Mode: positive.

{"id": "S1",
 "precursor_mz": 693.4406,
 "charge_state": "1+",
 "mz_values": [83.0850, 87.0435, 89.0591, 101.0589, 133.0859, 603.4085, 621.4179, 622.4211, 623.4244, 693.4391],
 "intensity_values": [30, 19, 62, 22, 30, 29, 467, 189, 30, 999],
 "label": ["C6H11+", "C4H7O2+", "C4H9O2+", "", "", "C30H60NaO10+", "C30H62NaO11+", "", "", "precursor"]}
-> Likely formula C33H66O13 ([M+Na]+, ion C33H66NaO13+). This ion alone may not settle the call. It comes off at 290 s.

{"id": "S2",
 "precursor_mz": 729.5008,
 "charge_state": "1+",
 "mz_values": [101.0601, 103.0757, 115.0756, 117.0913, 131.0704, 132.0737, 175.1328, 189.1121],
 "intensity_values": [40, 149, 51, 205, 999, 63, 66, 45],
 "label": ["C5H9O2+", "C5H11O2+", "C6H11O2+", "C6H13O2+", "", "", "C9H19O3+", "C9H17O4+"]}
-> The ion is C36H73O14+. Likely class: Organooxygen compounds. It comes off at 300 s.

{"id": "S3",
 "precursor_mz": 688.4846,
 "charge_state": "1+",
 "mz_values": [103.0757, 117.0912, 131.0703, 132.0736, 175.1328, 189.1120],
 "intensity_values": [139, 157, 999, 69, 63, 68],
 "label": ["C5H11O2+", "C6H13O2+", "", "", "C9H19O3+", "C9H17O4+"]}
-> Likely formula C33H66O13 ([M+NH4]+, ion C33H70NO13+). It comes off at 289 s.
Ranked candidates for C33H66O13 [M+NH4]+: CC(O)COC(C)COC(C)COC(C)COC(C)COC(C)COC(C)COC(C)COC(C)COC(C)COC(C)C(=O)O (in silico) (0.12); CC(O)COC(C)COC(C)COC(C)COC(C)COC(C)COC(C)COC(C)COC(C)COC(C)COCCC(=O)O (0.06); none of these (0.82)

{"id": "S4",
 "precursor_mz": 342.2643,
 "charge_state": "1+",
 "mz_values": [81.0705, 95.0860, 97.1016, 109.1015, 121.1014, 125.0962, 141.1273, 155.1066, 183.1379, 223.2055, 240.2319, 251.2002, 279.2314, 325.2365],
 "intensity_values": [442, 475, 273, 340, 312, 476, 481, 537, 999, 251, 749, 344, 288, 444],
 "label": ["C6H9+", "C7H11+", "C7H13+", "C8H13+", "C9H13+", "C8H13O+", "C9H17O+", "C9H15O2+", "C11H19O2+", "C15H27O+", "C15H30NO+", "C16H27O2+", "C18H31O2+", ""]}
-> The ion is C19H36NO4+. It comes off at 299 s.

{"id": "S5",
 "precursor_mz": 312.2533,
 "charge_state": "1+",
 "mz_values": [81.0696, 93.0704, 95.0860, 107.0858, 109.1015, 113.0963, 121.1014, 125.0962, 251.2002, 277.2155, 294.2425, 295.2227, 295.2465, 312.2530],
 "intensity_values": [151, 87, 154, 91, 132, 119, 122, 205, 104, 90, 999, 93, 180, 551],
 "label": ["C6H9+", "C7H9+", "C7H11+", "C8H11+", "C8H13+", "C7H13O+", "C9H13+", "C8H13O+", "C16H27O2+", "", "C18H32NO2+", "", "", "precursor"]}
-> The ion is C18H34NO3+. It comes off at 280 s.

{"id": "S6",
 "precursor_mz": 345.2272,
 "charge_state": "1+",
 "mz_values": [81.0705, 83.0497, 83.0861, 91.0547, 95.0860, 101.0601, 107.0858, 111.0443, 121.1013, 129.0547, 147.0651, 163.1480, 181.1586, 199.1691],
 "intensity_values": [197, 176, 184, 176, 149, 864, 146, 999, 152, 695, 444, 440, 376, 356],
 "label": ["C6H9+", "C5H7O+", "C6H11+", "C7H7+", "C7H11+", "C5H9O2+", "C8H11+", "C6H7O2+", "C9H13+", "C6H9O3+", "C6H11O4+", "C12H19+", "C12H21O+", "C12H23O2+"]}
-> Likely formula C18H32O6 ([M+H]+, ion C18H33O6+). It comes off at 292 s.
Ranked candidates for C18H32O6 [M+H]+: O=C(O)CCCCCCCCCCCOC(=O)CCCCC(=O)O (in silico) (0.12); none of these (0.88)

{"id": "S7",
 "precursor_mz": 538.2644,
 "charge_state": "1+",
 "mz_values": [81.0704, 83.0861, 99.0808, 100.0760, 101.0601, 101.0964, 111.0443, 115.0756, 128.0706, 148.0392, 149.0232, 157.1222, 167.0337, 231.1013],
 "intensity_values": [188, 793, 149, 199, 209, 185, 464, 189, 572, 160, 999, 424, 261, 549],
 "label": ["C6H9+", "C6H11+", "C6H11O+", "C5H10NO+", "C5H9O2+", "C6H13O+", "C6H7O2+", "C6H11O2+", "C6H10NO2+", "C8H6NO2+", "C8H5O3+", "C9H17O2+", "C8H7O4+", "C14H15O3+"]}
-> Precursor ion composition C27H40NO10+; no structure assigned. It comes off at 302 s.

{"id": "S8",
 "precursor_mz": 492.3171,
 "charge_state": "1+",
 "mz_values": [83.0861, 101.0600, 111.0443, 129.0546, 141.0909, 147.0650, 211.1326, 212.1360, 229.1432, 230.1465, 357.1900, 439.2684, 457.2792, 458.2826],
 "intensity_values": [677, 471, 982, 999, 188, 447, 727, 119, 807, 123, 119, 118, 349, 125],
 "label": ["C6H11+", "C5H9O2+", "C6H7O2+", "C6H9O3+", "C8H13O2+", "C6H11O4+", "C12H19O3+", "", "C12H21O4+", "", "", "C24H39O7+", "C24H41O8+", ""]}
-> Likely formula C24H42O9 ([M+NH4]+, ion C24H46NO9+). It comes off at 280 s.
Ranked candidates for C24H42O9 [M+NH4]+: O=C(O)CCCCC(=O)OCCCCCCOC(=O)CCCCC(=O)OCCCCCCO (in silico) (0.15); none of these (0.85)

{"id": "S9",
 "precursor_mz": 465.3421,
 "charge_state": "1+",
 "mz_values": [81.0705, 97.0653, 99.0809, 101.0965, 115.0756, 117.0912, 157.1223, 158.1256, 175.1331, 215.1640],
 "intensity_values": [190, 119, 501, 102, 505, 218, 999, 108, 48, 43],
 "label": ["C6H9+", "C6H9O+", "C6H11O+", "C6H13O+", "C6H11O2+", "C6H13O2+", "C9H17O2+", "", "C9H19O3+", "C12H23O3+"]}
-> The ion is C24H49O8+. It comes off at 293 s.

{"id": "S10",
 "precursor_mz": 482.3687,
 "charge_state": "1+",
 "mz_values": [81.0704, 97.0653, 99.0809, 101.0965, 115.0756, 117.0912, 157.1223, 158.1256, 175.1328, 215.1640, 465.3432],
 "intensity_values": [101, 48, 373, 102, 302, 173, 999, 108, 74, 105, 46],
 "label": ["C6H9+", "C6H9O+", "C6H11O+", "C6H13O+", "C6H11O2+", "C6H13O2+", "C9H17O2+", "", "C9H19O3+", "C12H23O3+", "C24H49O8+"]}
-> Likely formula C24H48O8 ([M+NH4]+, ion C24H52NO8+). It comes off at 293 s.
Ranked candidates for C24H48O8 [M+NH4]+: C=CCOCC(C)OCC(C)OCC(C)OCC(C)OCC(C)OCC(C)OCC(C)O (in silico) (0.16); 1,5,9,13,17,21,25,29-octaoxacyclodotriacontane, C1COCCCOCCCOCCCOCCCOCCCOCCCOCCCOC1 (0.05); CCC(C)(C)C(=O)OCCCOCCCOCCCOCCCOCCCOCCCO (0.05); none of these (0.74)

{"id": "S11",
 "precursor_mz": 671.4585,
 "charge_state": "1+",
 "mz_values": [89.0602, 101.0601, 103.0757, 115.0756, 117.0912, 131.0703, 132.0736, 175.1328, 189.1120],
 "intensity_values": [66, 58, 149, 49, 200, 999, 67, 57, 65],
 "label": ["C4H9O2+", "C5H9O2+", "C5H11O2+", "C6H11O2+", "C6H13O2+", "", "", "C9H19O3+", "C9H17O4+"]}
-> The ion is C33H67O13+. This ion alone may not settle the call. It comes off at 287 s.

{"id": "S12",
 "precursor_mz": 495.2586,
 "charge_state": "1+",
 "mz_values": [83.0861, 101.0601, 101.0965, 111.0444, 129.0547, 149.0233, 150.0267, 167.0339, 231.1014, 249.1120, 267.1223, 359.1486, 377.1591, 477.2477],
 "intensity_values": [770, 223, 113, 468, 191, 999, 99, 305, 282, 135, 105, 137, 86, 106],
 "label": ["C6H11+", "C5H9O2+", "C6H13O+", "C6H7O2+", "C6H9O3+", "C8H5O3+", "", "C8H7O4+", "C14H15O3+", "C14H17O4+", "C14H19O5+", "", "C20H25O7+", "C26H37O8+"]}
-> The ion is C26H39O9+. It comes off at 299 s.

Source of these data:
Listed for the study as a whole: Homo sapiens, environmental samples
MS platform: Orbitrap (Q-Exactive)
Study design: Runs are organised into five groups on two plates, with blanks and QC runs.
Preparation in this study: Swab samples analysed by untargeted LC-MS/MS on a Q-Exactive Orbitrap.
Material: swab
